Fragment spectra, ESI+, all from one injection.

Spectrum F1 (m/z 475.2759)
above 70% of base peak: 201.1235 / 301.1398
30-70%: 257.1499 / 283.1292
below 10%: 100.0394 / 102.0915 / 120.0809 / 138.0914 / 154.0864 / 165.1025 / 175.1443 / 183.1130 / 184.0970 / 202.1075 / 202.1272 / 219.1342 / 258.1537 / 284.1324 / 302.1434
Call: Likely formula C21H38N4O8 ([M+H]+, ion C21H39N4O8+). Class: Fatty Acyls. tR 2.8 min.
Assigned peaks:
102.0915: C5H12NO+
154.0864: C8H12NO2+
165.1025: C9H13N2O+
175.1443: C8H19N2O2+
201.1235: C9H17N2O3+
219.1342: C9H19N2O4+
257.1499: C12H21N2O4+
283.1292: C13H19N2O5+ (loss of C8H20N2O3)
301.1398: C13H21N2O6+ (loss of C8H18N2O2)

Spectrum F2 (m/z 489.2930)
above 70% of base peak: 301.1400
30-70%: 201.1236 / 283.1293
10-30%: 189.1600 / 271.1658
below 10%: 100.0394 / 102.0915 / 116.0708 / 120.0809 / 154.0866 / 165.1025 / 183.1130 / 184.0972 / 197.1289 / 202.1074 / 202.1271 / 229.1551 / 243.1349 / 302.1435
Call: Likely formula C22H40N4O8 ([M+H]+, ion C22H41N4O8+). Class: Fatty Acyls. tR 3.1 min.
Assigned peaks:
116.0708: C5H10NO2+
154.0866: C8H12NO2+
165.1025: C9H13N2O+
189.1600: C9H21N2O2+
201.1236: C9H17N2O3+
243.1349: C11H19N2O4+
271.1658: C13H23N2O4+
283.1293: C13H19N2O5+
301.1400: C13H21N2O6+ (loss of C9H20N2O2)

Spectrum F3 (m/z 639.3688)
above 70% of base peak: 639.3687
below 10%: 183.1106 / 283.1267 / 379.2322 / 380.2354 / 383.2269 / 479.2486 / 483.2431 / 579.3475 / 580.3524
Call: Likely formula C28H52N6O9 ([M+Na]+, ion C28H52N6NaO9+). Class: Fatty Acyls. tR 3.2 min.
Assigned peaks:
183.1106: C7H16N2NaO2+
283.1267: C11H20N2NaO5+
479.2486: C21H36N4NaO7+ (loss of C7H16N2O2)
483.2431: C20H36N4NaO8+ (loss of C8H16N2O)
579.3475: C26H48N6NaO7+ (loss of C2H4O2)
639.3687: precursor
Chance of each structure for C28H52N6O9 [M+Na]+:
CCC(=O)NCCCCCN(O)C(=O)CCC(=O)NCCCCCN(O)C(=O)CCC(=O)NCCCCCN(O)C(C)=O 18%
CC(=O)NCCCCCCN(O)C(=O)CCC(=O)NCCCCCN(O)C(=O)CCC(=O)NCCCCCN(O)C(C)=O (in silico) 3%
something else 79%

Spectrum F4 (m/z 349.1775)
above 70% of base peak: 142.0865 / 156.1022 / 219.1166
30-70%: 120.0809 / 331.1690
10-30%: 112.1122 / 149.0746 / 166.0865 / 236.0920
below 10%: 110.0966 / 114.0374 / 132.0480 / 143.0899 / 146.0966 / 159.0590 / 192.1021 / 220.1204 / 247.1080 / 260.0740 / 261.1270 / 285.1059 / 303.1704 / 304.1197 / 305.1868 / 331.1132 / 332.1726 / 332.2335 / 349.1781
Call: Likely formula C18H24N2O5 ([M+H]+, ion C18H25N2O5+). Class: Carboxylic acids and derivatives. tR 3.5 min.
Assigned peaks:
110.0966: C7H12N+
112.1122: C7H14N+
120.0809: C8H10N+
142.0865: C7H12NO2+
146.0966: C10H12N+
156.1022: C8H14NO2+ (loss of C10H11NO3)
166.0865: C9H12NO2+ (loss of C9H13NO3)
192.1021: C11H14NO2+ (loss of C7H11NO3)
219.1166: C17H15+ (loss of CH10N2O5)
236.0920: C12H14NO4+ (loss of C6H11NO)
247.1080: C13H15N2O3+ (loss of C5H10O2)
303.1704: C17H23N2O3+ (loss of CH2O2)
305.1868: C17H25N2O3+ (loss of CO2)
349.1781: precursor

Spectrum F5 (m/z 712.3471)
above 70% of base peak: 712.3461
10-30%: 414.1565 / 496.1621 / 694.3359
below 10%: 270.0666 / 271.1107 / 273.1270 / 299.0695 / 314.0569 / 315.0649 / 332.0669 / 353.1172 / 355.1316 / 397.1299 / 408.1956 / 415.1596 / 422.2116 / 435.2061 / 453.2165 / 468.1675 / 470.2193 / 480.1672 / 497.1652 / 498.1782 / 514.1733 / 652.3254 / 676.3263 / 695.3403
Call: Formula C35H46FN7O8 ([M+H]+), rings plus double bonds: 16. No structure assigned. tR 3.7 min.
Assigned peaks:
271.1107: C13H12FN6+
299.0695: C13H8FN6O2+
332.0669: C18H10N3O4+
353.1172: C24H17O3+
468.1675: C23H23FN5O5+
496.1621: C24H23FN5O6+
498.1782: C24H25FN5O6+
514.1733: C24H25FN5O7+ (loss of C11H22N2O)
652.3254: C33H43FN7O6+ (loss of C2H4O2)
676.3263: C35H43FN7O6+ (loss of 2 H2O)
694.3359: C35H45FN7O7+ (loss of H2O)
712.3461: precursor

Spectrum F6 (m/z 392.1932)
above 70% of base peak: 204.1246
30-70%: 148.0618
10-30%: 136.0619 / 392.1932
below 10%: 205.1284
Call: Likely formula C18H25N5O5 ([M+H]+, ion C18H26N5O5+). Class: Purine nucleosides. tR 3.9 min.
Assigned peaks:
136.0619: C5H6N5+
148.0618: C6H6N5+
204.1246: C10H14N5+ (loss of C8H12O5)
392.1932: precursor

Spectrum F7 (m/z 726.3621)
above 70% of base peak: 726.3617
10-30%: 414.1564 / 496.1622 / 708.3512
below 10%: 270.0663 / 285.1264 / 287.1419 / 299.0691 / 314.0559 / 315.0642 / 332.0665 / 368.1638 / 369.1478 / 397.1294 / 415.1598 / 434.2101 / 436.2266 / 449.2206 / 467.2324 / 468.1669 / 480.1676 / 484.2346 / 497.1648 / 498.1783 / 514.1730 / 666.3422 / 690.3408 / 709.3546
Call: Best formula C36H48FN7O8 as [M+H]+; not identified further. tR 4.1 min.
Assigned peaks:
285.1264: C14H14FN6+
287.1419: C14H16FN6+
299.0691: C13H8FN6O2+
315.0642: C13H8FN6O3+
332.0665: C18H10N3O4+
449.2206: C22H30FN4O5+
467.2324: C30H31N2O3+
480.1676: C24H23FN5O5+
496.1622: C24H23FN5O6+
498.1783: C24H25FN5O6+
514.1730: C24H25FN5O7+
666.3422: C34H45FN7O6+ (loss of C2H4O2)
690.3408: C36H45FN7O6+ (loss of 2 H2O)
708.3512: C36H47FN7O7+ (loss of H2O)
726.3617: precursor

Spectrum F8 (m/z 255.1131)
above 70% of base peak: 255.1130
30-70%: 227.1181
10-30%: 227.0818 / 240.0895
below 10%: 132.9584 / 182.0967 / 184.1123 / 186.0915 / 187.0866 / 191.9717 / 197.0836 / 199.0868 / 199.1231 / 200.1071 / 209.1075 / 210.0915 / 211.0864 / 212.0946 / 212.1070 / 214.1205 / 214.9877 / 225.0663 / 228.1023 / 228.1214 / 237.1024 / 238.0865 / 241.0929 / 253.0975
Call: Likely formula C15H14N2O2 ([M+H]+, ion C15H15N2O2+). tR 4.2 min.
Assigned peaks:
182.0967: C13H12N+ (loss of C2H3NO2)
184.1123: C13H14N+ (loss of C2HNO2)
186.0915: C12H12NO+ (loss of C3H3NO)
187.0866: C11H11N2O+ (loss of C4H4O)
199.0868: C12H11N2O+ (loss of C3H4O)
199.1231: C13H15N2+ (loss of C2O2)
200.1071: C13H14NO+ (loss of C2HNO)
209.1075: C14H13N2+ (loss of CH2O2)
210.0915: C14H12NO+ (loss of CH3NO)
212.0946: C13H12N2O+•
212.1070: C14H14NO+ (loss of HNCO)
227.0818: C13H11N2O2+ (loss of C2H4)
227.1181: C14H15N2O+ (loss of CO)
228.1023: C14H14NO2+ (loss of HCN)
237.1024: C15H13N2O+ (loss of H2O)
238.0865: C15H12NO2+ (loss of NH3)
240.0895: C14H12N2O2+•
255.1130: precursor

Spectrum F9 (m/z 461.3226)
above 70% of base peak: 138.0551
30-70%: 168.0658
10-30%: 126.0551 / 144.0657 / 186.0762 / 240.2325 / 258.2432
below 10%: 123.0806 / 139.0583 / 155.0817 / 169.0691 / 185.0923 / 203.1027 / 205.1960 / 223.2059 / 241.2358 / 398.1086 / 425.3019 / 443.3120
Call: Likely formula C23H44N2O7 ([M+H]+, ion C23H45N2O7+). tR 6.3 min.
Assigned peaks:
126.0551: C6H8NO2+
138.0551: C7H8NO2+
144.0657: C6H10NO3+
168.0658: C8H10NO3+
186.0762: C8H12NO4+
203.1027: C8H15N2O4+
223.2059: C15H27O+
240.2325: C15H30NO+
258.2432: C15H32NO2+
443.3120: C23H43N2O6+ (loss of H2O)

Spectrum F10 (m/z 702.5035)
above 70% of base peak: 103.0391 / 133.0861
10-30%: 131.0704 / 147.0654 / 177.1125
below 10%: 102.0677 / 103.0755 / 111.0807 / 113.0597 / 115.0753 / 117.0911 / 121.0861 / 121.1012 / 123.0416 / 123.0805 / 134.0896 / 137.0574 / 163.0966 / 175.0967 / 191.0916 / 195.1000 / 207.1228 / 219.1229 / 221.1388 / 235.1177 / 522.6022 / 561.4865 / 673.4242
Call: Likely formula C34H68O13 ([M+NH4]+, ion C34H72NO13+). Class: Carboxylic acids and derivatives. tR 7.8 min.
Assigned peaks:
103.0391: C4H7O3+
103.0755: C5H11O2+
131.0704: C6H11O3+
133.0861: C6H13O3+
147.0654: C6H11O4+
175.0967: C8H15O4+
177.1125: C8H17O4+
191.0916: C8H15O5+
207.1228: C9H19O5+
235.1177: C10H19O6+
Chance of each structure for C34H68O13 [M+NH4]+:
CCCCCCCCOCCOCCOCCOCCOCCOCCOCCOCCOCCOCCOCC(=O)OC(C)(C)C 19%
CCCCCCCCCCCCOCCOCCOCCOCCOCCOCCOCCOCCOCCOCCOCC(=O)O 10%
CCCCCCCCCCCCOC(=O)COCCOCCOCCOCCOCCOCCOCCOCCOCCOCCO (in silico) 3%
something else 68%

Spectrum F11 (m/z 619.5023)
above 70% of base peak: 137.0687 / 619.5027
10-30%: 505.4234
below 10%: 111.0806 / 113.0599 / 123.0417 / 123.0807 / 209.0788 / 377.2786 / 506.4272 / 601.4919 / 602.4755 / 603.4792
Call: Likely formula C35H68N2O5 ([M+Na]+, ion C35H68N2NaO5+). Class: Carboxylic acids and derivatives. tR 8.3 min.
Assigned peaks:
123.0417: C5H8NaO2+
137.0687: C5H10N2NaO+
377.2786: C20H38N2NaO3+
505.4234: C30H58NaO4+ (loss of C5H10N2O)
601.4919: C35H66N2NaO4+ (loss of H2O)
602.4755: C35H65NNaO5+ (loss of NH3)
619.5027: precursor
Chance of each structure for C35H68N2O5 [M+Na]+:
CCCCCCCCCCCCCCC(=O)OC(CCCCCCC)CCCCCCC(=O)NC(CCCN)C(=O)O 17%
CCCCCCCCCCCCCCCC(=O)OC(CCCCCC)CCCCCCC(=O)NC(CCCN)C(=O)O 7%
something else 76%

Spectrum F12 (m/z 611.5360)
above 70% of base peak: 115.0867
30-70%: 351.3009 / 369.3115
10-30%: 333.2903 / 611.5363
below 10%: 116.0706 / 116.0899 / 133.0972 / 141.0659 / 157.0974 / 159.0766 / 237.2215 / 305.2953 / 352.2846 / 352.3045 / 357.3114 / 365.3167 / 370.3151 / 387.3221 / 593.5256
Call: Ion formula C36H71N2O5+; adduct and structure open. tR 8.4 min.
Assigned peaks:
115.0867: C5H11N2O+
237.2215: C16H29O+
333.2903: C21H37N2O+
351.3009: C21H39N2O2+
352.2846: C21H38NO3+
357.3114: C20H41N2O3+
369.3115: C21H41N2O3+
387.3221: C21H43N2O4+
611.5363: precursor

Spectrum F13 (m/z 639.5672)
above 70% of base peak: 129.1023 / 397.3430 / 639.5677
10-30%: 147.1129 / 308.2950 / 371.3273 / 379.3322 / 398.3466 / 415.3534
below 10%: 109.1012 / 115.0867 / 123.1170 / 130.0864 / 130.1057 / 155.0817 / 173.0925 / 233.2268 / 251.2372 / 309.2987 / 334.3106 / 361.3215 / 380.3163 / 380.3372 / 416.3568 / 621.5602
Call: Likely formula C38H74N2O5 ([M+H]+, ion C38H75N2O5+). Class: Carboxylic acids and derivatives. tR 8.5 min.
Assigned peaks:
115.0867: C5H11N2O+
129.1023: C6H13N2O+
130.0864: C6H12NO2+
147.1129: C6H15N2O2+
155.0817: C7H11N2O2+
308.2950: C20H38NO+
334.3106: C22H40NO+
371.3273: C21H43N2O3+
379.3322: C23H43N2O2+
380.3163: C23H42NO3+
397.3430: C23H45N2O3+
415.3534: C23H47N2O4+
639.5677: precursor
Chance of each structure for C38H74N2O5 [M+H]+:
CCCCCCCCCCCCCCC(=O)OC(CCCCCCCCC)CCCCCCCC(=O)NC(CCCN)C(=O)O 14%
CC(C)CCCCCCCCCCCC(=O)OC(CCCCCCCCCCCC(C)C)CC(=O)NC(CCCCN)C(=O)O (in silico) 14%
something else 72%

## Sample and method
Species: Flavobacterium sp. CF108
Acquired on: Q Exactive
Strain: Flavobacterium sp. CF108
Extract: methanol-water (1:1)
Medium: R2A
Material: culture supernatant
Method: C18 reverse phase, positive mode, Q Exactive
Dataset: Populus trees 153 microbial isolates
Accession: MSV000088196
